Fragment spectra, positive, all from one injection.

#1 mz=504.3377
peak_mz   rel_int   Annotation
71.0492   0.03
73.0285   0.11      C3H5O2+
81.0700   0.14      C6H9+
87.0443   0.17      C4H7O2+
89.0599   1.00      C4H9O2+
99.0807   0.32      C6H11O+
107.0705  0.03
131.0703  0.04      C6H11O3+
133.0859  0.83      C6H13O3+
143.1067  0.26      C8H15O2+
151.0964  0.06      C6H15O4+
177.1120  0.17      C8H17O4+
187.1327  0.12      C10H19O3+
195.1224  0.05      C8H19O5+
231.1592  0.10      C12H23O4+
239.1492  0.04      C10H23O6+
293.1964  0.04
337.2220  0.04
487.3106  0.39      C22H47O11+ (loss of NH3)
Call: C22H50NO11+; most likely C22H46O11 as [M+NH4]+. No structure assigned. Likely class: Organooxygen compounds. Eluted at 3.9 min.

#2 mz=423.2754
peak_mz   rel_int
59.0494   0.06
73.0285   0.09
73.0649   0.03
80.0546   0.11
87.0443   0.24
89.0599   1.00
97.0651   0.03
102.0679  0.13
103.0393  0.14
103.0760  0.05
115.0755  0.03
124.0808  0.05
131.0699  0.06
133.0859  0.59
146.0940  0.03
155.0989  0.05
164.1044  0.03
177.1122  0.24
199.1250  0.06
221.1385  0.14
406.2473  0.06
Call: Unassigned. Eluted at 3.9 min.

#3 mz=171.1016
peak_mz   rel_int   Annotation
55.0545   0.21
69.0699   0.20
83.0857   0.54      C6H11+ (loss of C3H4O3)
89.0711   0.04
93.0702   0.27      C7H9+ (loss of C2H6O3)
107.0859  0.26      C8H11+ (loss of CH2O2 + H2O)
111.0807  1.00      C7H11O+ (loss of C2H4O2)
125.0962  0.94      C8H13O+ (loss of CH2O2)
130.1590  0.08
153.0910  0.23      C9H13O2+ (loss of H2O)
Call: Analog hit: 3-phenyllactic acid | O=C(O)C(O)Cc1ccccc1 | [M+H]+ | delta +4.0313 | +H4. That gives C9H14O3 ([M+H]+). Most simply four more hydrogens, position undetermined. The scaffold is a hypothesis. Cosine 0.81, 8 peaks. Eluted at 3.9 min.

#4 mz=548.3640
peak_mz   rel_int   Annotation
73.0285   0.08      C3H5O2+
81.0700   0.10      C6H9+
87.0442   0.15      C4H7O2+
89.0599   1.00      C4H9O2+
99.0807   0.26      C6H11O+
107.0706  0.03
131.0703  0.04      C6H11O3+
133.0859  0.78      C6H13O3+
143.1067  0.19      C8H15O2+
151.0965  0.04
177.1120  0.20      C8H17O4+
187.1327  0.10      C10H19O3+
195.1224  0.05      C8H19O5+
221.1387  0.03
231.1593  0.08      C12H23O4+
239.1488  0.03
275.1853  0.03
531.3367  0.28      C24H51O12+ (loss of NH3)
Call: C24H54NO12+; most likely C24H50O12 as [M+NH4]+. No structure assigned. Eluted at 4.0 min.

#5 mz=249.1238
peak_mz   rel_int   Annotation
190.0860  0.73      C11H12NO2+ (loss of C2H5NO)
204.1019  1.00      C12H14NO2+ (loss of CH3NO)
231.1379  0.03
232.0970  0.24      C13H14NO3+ (loss of NH3)
249.1233  0.20      precursor
Call: C13H17N2O3+; most likely C13H16N2O3 as [M+H]+. No structure assigned. Eluted at 4.0 min.
Ranked candidates for C13H16N2O3 [M+H]+: 2-(5-methoxy-1,3-dimethyl-2-oxoindol-3-yl)acetamide, COc1ccc2c(c1)C(C)(CC(N)=O)C(=O)N2C 30%; none of these 70%

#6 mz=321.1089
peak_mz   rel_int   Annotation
70.0652   1.00      C4H8N+
81.0700   0.06      C6H9+
85.0648   0.04
93.0702   0.05      C7H9+
95.0494   0.03
95.0858   0.05      C7H11+
97.0651   0.03
107.0859  0.05      C8H11+
109.0651  0.05      C7H9O+
109.1014  0.05      C8H13+
114.0552  0.43      C5H8NO2+
116.0708  0.22      C5H10NO2+
119.0856  0.04
120.0445  0.25      C7H6NO+
121.1014  0.04      C9H13+
123.0805  0.04      C8H11O+ (loss of C7H6N2O5)
133.1013  0.03
138.0549  0.24      C7H8NO2+ (loss of C8H9NO4)
146.0236  0.10
146.0601  0.09      C9H8NO+ (loss of C6H9NO5)
156.0655  0.04      C7H10NO3+ (loss of C8H7NO3)
162.0550  0.05      C9H8NO2+ (loss of C6H9NO4)
163.1118  0.05      C11H15O+ (loss of C4H2N2O5)
166.0499  0.04
184.0603  0.21      C8H10NO4+ (loss of C7H7NO2)
188.0341  0.12      C10H6NO3+ (loss of C5H11NO3)
243.1122  0.08      C14H15N2O2+ (loss of CH2O4)
257.0914  0.29      C14H13N2O3+ (loss of CH2O2 + H2O)
257.1275  0.16
258.1126  0.15
275.1027  0.24      C14H15N2O4+ (loss of CH2O2)
285.1233  0.49
303.0966  0.67      C15H15N2O5+ (loss of H2O)
303.1324  0.22
304.1181  0.12
321.1060  0.15      precursor
Call: C15H17N2O6+; most likely C15H16N2O6 as [M+H]+. No structure assigned. Likely class: Carboxylic acids and derivatives. Eluted at 4.0 min.
Ranked candidates for C15H16N2O6 [M+H]+: O=C(CC(=O)N1CCCC1C(=O)O)Nc1ccccc1C(=O)O (in silico) 21%; none of these 79%

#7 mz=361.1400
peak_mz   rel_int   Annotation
81.0700   0.03
95.0858   0.04      C7H11+
97.0651   0.03
107.0858  0.03
109.0650  0.03
121.1013  0.03
123.0805  0.03
125.0962  0.06      C8H13O+
178.0862  0.09      C10H12NO2+ (loss of C8H9NO4)
185.1070  0.04
199.1230  0.07      C13H15N2+ (loss of C5H6O6)
200.0939  0.05
213.1013  0.06      C13H13N2O+ (loss of C5H8O5)
227.1181  0.13      C14H15N2O+ (loss of C4H6O5)
241.0968  0.04      C14H13N2O2+ (loss of C4H8O4)
255.1129  0.40      C15H15N2O2+ (loss of C3H6O4)
271.1089  0.03
273.1234  1.00      C15H17N2O3+ (loss of C3H4O3)
283.1079  0.40      C16H15N2O3+ (loss of C2H6O3)
297.1235  0.04      C17H17N2O3+ (loss of CH2O2 + H2O)
301.1185  0.58      C16H17N2O4+ (loss of C2H4O2)
315.1343  0.12      C17H19N2O4+ (loss of CH2O2)
333.1447  0.27      C17H21N2O5+ (loss of CO)
343.1290  0.18      C18H19N2O5+ (loss of H2O)
361.1391  0.74      precursor
Call: C18H21N2O6+; most likely C18H20N2O6 as [M+H]+. No structure assigned. Eluted at 4.0 min.
Ranked candidates for C18H20N2O6 [M+H]+: CC1=C(CCC(=O)O)C(=Cc2[nH]c(C=O)c(C)c2CCC(=O)O)NC1=O (in silico) 9%; Cc1c(-c2[nH]c(C=O)c(CCC(=O)O)c2C)[nH]c(C=O)c1CCC(=O)O (in silico) 3%; Cc1c(C=O)[nH]c(-c2[nH]c(C=O)c(C)c2CCC(=O)O)c1CCC(=O)O (in silico) 3%; none of these 85%

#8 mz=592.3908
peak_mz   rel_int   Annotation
73.0285   0.08      C3H5O2+
81.0700   0.11      C6H9+
87.0443   0.16      C4H7O2+
89.0599   1.00      C4H9O2+
99.0807   0.22      C6H11O+
113.0964  0.03
131.0703  0.05      C6H11O3+
133.0859  0.82      C6H13O3+
143.1067  0.18      C8H15O2+
151.0965  0.04
177.1120  0.21      C8H17O4+
187.1329  0.08      C10H19O3+
195.1226  0.05      C8H19O5+
231.1593  0.10      C12H23O4+
239.1491  0.04
275.1858  0.04
575.3638  0.24      C26H55O13+ (loss of NH3)
Call: C26H58NO13+; most likely C26H54O13 as [M+NH4]+. No structure assigned. Likely class: Organooxygen compounds. Eluted at 4.1 min.

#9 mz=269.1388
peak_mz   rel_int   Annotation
81.0700   0.09      C6H9+ (loss of C8H12O5)
85.0285   0.18      C4H5O2+ (loss of C10H16O3)
85.0649   0.12      C5H9O+ (loss of C9H12O4)
93.0701   0.10      C7H9+ (loss of C7H12O5)
95.0494   0.10      C6H7O+ (loss of C8H14O4)
95.0857   0.12      C7H11+ (loss of C7H10O5)
97.0651   0.13      C6H9O+ (loss of C8H12O4)
99.0444   0.15      C5H7O2+ (loss of C9H14O3)
101.0601  0.16      C5H9O2+ (loss of C9H12O3)
107.0858  0.11      C8H11+ (loss of C6H10O5)
109.0651  0.30      C7H9O+ (loss of C7H12O4)
109.1014  0.10      C8H13+ (loss of C6H8O5)
111.0442  0.11      C6H7O2+ (loss of C8H14O3)
113.0600  0.10      C6H9O2+ (loss of C8H12O3)
121.1013  0.20      C9H13+ (loss of C5H8O5)
123.0805  0.60      C8H11O+ (loss of C6H10O4)
125.0598  0.27      C7H9O2+ (loss of C7H12O3)
125.0961  0.25      C8H13O+ (loss of C6H8O4)
137.0960  0.13      C9H13O+ (loss of C5H8O4)
145.1012  0.09      C11H13+ (loss of C3H8O5)
149.0961  0.12      C10H13O+ (loss of C4H8O4)
155.0704  0.11      C8H11O3+ (loss of C6H10O2)
163.1118  0.18      C11H15O+ (loss of C3H6O4)
165.0910  1.00      C10H13O2+ (loss of C4H8O3)
169.0859  0.42      C9H13O3+ (loss of C5H8O2)
175.1115  0.10      C12H15O+ (loss of C2H6O4)
187.1116  0.12      C13H15O+ (loss of CH6O4)
191.1064  0.09      C12H15O2+ (loss of C2H6O3)
191.1427  0.10      C13H19O+ (loss of CH2O4)
205.1224  0.14      C13H17O2+ (loss of CH2O2 + H2O)
223.1326  0.09      C13H19O3+ (loss of CH2O2)
233.1181  0.10      C14H17O3+ (loss of 2 H2O)
233.1536  0.23
251.1280  0.23      C14H19O4+ (loss of H2O)
251.1644  0.19
269.1384  0.25      precursor
Call: Composition C14H21O5+; not identified further. Eluted at 4.1 min.

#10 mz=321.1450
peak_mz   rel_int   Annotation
138.0912  0.04
164.0704  0.04
229.1337  0.08      C14H17N2O+ (loss of C2H4O4)
230.1179  0.05      C14H16NO2+ (loss of C2H5NO3)
257.1285  0.85      C15H17N2O2+ (loss of CH2O2 + H2O)
258.1125  0.58      C15H16NO3+ (loss of CH5NO2)
259.1440  0.05      C15H19N2O2+ (loss of CH2O3)
285.1234  0.13      C16H17N2O3+ (loss of 2 H2O)
286.1074  0.12      C16H16NO4+ (loss of H2O + NH3)
303.1341  0.51      C16H19N2O4+ (loss of H2O)
304.1181  1.00      C16H18NO5+ (loss of NH3)
Call: Composition C16H21N2O5+; not identified further. Eluted at 4.1 min.

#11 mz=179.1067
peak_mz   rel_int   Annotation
67.0542   0.01
69.0335   0.01      C4H5O+ (loss of C7H10O)
73.0285   0.01
79.0544   0.01      C6H7+ (loss of C5H8O2)
81.0700   0.02      C6H9+ (loss of C5H6O2)
91.0544   0.03      C7H7+ (loss of C4H8O2)
93.0702   0.07      C7H9+ (loss of C4H6O2)
95.0494   0.02      C6H7O+ (loss of C5H8O)
95.0858   0.03      C7H11+ (loss of C4H4O2)
105.0702  0.05      C8H9+ (loss of C3H6O2)
107.0858  0.14      C8H11+ (loss of C3H4O2)
109.0651  0.02      C7H9O+ (loss of C4H6O)
109.1014  0.03      C8H13+ (loss of C3H2O2)
119.0857  0.07      C9H11+ (loss of C2H4O2)
121.0649  0.04      C8H9O+ (loss of C3H6O)
121.1014  0.03      C9H13+ (loss of C2H2O2)
123.0442  0.01      C7H7O2+ (loss of C4H8)
123.0803  0.02      C8H11O+ (loss of C3H4O)
123.1168  0.02      C9H15+ (loss of C2O2)
133.0640  0.01
133.1011  0.26      C10H13+ (loss of CH2O2)
135.0803  0.01      C9H11O+ (loss of C2H4O)
135.1168  0.02      C10H15+ (loss of CO2)
137.0599  0.03      C8H9O2+ (loss of C3H6)
137.0960  0.16      C9H13O+ (loss of C2H2O)
143.0854  0.01
151.0754  0.01
151.1118  0.04      C10H15O+ (loss of CO)
161.0961  0.18      C11H13O+ (loss of H2O)
161.1324  0.01
179.1065  1.00      precursor
Call: Composition C11H15O2+; not identified further. Eluted at 4.1 min.

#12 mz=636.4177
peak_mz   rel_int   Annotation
73.0285   0.06      C3H5O2+
81.0700   0.08      C6H9+
87.0442   0.16      C4H7O2+
89.0598   1.00      C4H9O2+
99.0807   0.18      C6H11O+
113.0962  0.03
131.0703  0.04
133.0858  0.76      C6H13O3+
143.1066  0.14      C8H15O2+
177.1120  0.22      C8H17O4+
187.1327  0.06      C10H19O3+
195.1226  0.04
231.1592  0.07      C12H23O4+
239.1490  0.04      C10H23O6+
275.1850  0.04
619.3907  0.15      C28H59O14+ (loss of NH3)
Call: C28H62NO14+; most likely C28H58O14 as [M+NH4]+. No structure assigned. Eluted at 4.1 min.

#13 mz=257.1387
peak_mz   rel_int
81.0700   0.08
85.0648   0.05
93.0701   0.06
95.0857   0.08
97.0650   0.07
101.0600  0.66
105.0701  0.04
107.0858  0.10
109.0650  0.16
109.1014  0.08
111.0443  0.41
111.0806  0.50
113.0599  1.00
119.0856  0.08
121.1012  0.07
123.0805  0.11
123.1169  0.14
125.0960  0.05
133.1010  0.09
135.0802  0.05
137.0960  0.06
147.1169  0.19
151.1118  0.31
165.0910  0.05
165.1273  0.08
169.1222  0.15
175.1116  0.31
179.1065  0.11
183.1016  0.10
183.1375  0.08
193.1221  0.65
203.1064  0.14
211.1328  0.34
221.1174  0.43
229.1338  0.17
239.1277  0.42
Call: No confident match or formula. Eluted at 4.2 min.

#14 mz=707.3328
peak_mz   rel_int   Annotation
69.0699   0.06      C5H9+
70.0652   0.61      C4H8N+
89.0598   0.14
99.0806   0.03
128.1434  1.00      C8H18N+
133.0858  0.10
136.0755  0.21      C8H10NO+
140.1431  0.09      C9H18N+
150.0583  0.53      C5H12NO2S+
158.1538  0.11      C9H20NO+
168.1382  0.26      C10H18NO+
194.0810  0.10      C10H12NO3+
196.0636  0.68      C6H14NO4S+
244.0971  0.07
303.2070  0.08      C18H27N2O2+
321.2172  0.03
331.2021  0.14      C19H27N2O3+
359.1272  0.77
399.1220  0.10      C17H23N2O7S+
402.2757  0.04
446.2652  0.05      C24H36N3O5+
526.2573  0.29
707.3318  0.18      precursor
Call: C34H51N4O10S+; most likely C34H50N4O10S as [M+H]+. No structure assigned. Likely class: Peptidomimetics. Eluted at 4.2 min.
Ranked candidates for C34H50N4O10S [M+H]+: CCCCCCCC(N)C(O)C(=O)NC(Cc1ccc(O)cc1)C(=O)N(C)C(CCS(C)(=O)=O)C(=O)NC(Cc1ccc(O)cc1)C(=O)O (in silico) 21%; none of these 79%

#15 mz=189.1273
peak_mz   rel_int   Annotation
105.0702  0.12      C8H9+ (loss of C5H8O)
106.9048  0.04
107.0857  0.04      C8H11+ (loss of C5H6O)
109.0651  0.04
119.0856  0.16      C9H11+ (loss of C4H6O)
131.0855  0.12      C10H11+ (loss of C3H6O)
143.0855  0.04
145.1012  0.28      C11H13+ (loss of C2H4O)
146.1090  0.03
147.0806  0.08      C10H11O+ (loss of C3H6)
147.1168  1.00      C11H15+ (loss of C2H2O)
156.0934  0.11      C12H12+•
161.1324  0.04
171.1167  0.22      C13H15+ (loss of H2O)
174.1038  0.05
189.1272  0.78      precursor
Call: Composition C13H17O+; not identified further. Eluted at 4.2 min.

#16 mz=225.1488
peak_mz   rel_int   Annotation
59.0493   0.04      C3H7O+ (loss of C10H14O2)
71.0492   0.15      C4H7O+ (loss of C9H14O2)
81.0700   0.06      C6H9+ (loss of C7H12O3)
83.0856   0.08      C6H11+ (loss of C7H10O3)
85.0649   0.06      C5H9O+ (loss of C8H12O2)
93.0701   0.04      C7H9+ (loss of C6H12O3)
95.0858   0.06      C7H11+ (loss of C6H10O3)
97.0651   0.04
99.0443   1.00      C5H7O2+ (loss of C8H14O)
105.0702  0.04      C8H9+ (loss of C5H12O3)
107.0858  0.38      C8H11+ (loss of C5H10O3)
109.0650  0.25      C7H9O+ (loss of C6H12O2)
109.1014  0.12      C8H13+ (loss of C5H8O3)
113.0963  0.04      C7H13O+ (loss of C6H8O2)
119.0856  0.05      C9H11+ (loss of C4H10O3)
121.1013  0.13      C9H13+ (loss of C4H8O3)
123.0805  0.19      C8H11O+ (loss of C5H10O2)
123.1169  0.11      C9H15+ (loss of C4H6O3)
125.0961  0.08      C8H13O+ (loss of C5H8O2)
131.0855  0.08      C10H11+ (loss of C3H10O3)
135.0804  0.11      C9H11O+ (loss of C4H10O2)
137.0959  0.06      C9H13O+ (loss of C4H8O2)
145.1012  0.03
147.1168  0.18      C11H15+ (loss of C2H6O3)
149.0961  0.21      C10H13O+ (loss of C3H8O2)
165.1273  0.18      C11H17O+ (loss of C2H4O2)
167.1066  0.38      C10H15O2+ (loss of C3H6O)
179.1066  0.03
183.1378  0.45      C11H19O2+ (loss of C2H2O)
189.1272  0.11      C13H17O+ (loss of 2 H2O)
207.1378  0.12      C13H19O2+ (loss of H2O)
225.1487  0.35      precursor
Call: Composition C13H21O3+; not identified further. Eluted at 4.2 min.

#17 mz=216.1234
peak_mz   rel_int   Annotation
81.0700   0.05      C6H9+ (loss of C4H9NO4)
95.0859   0.04
109.1014  0.08      C8H13+ (loss of C2H5NO4)
110.1048  0.17
111.0807  0.09      C7H11O+ (loss of C3H7NO3)
123.0806  0.18      C8H11O+ (loss of C2H7NO3)
127.1119  0.04      C8H15O+ (loss of C2H3NO3)
128.1152  0.12
153.0911  0.89      C9H13O2+ (loss of CH5NO2)
157.0861  0.07      C8H13O3+ (loss of C2H5NO)
180.1100  0.03
181.0859  0.18      C10H13O3+ (loss of H2O + NH3)
198.1207  0.04
199.0963  1.00      C10H15O4+ (loss of NH3)
Call: Composition C10H18NO4+; not identified further. Eluted at 4.3 min.

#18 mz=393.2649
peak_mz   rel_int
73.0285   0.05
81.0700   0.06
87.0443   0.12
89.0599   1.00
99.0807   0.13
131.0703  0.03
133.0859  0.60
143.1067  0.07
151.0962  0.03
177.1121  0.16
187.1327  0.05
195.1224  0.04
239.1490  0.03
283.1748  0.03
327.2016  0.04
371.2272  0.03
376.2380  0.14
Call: No annotation. Eluted at 4.3 min.

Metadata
Species named by the depositors: Cyanobacteria
MS platform: Q Exactive
Study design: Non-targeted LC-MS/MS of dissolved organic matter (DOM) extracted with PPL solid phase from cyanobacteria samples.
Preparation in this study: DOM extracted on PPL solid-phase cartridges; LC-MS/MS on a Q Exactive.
Extract: PPL solid phase extraction
Material: dissolved organic matter PPL extract
Study: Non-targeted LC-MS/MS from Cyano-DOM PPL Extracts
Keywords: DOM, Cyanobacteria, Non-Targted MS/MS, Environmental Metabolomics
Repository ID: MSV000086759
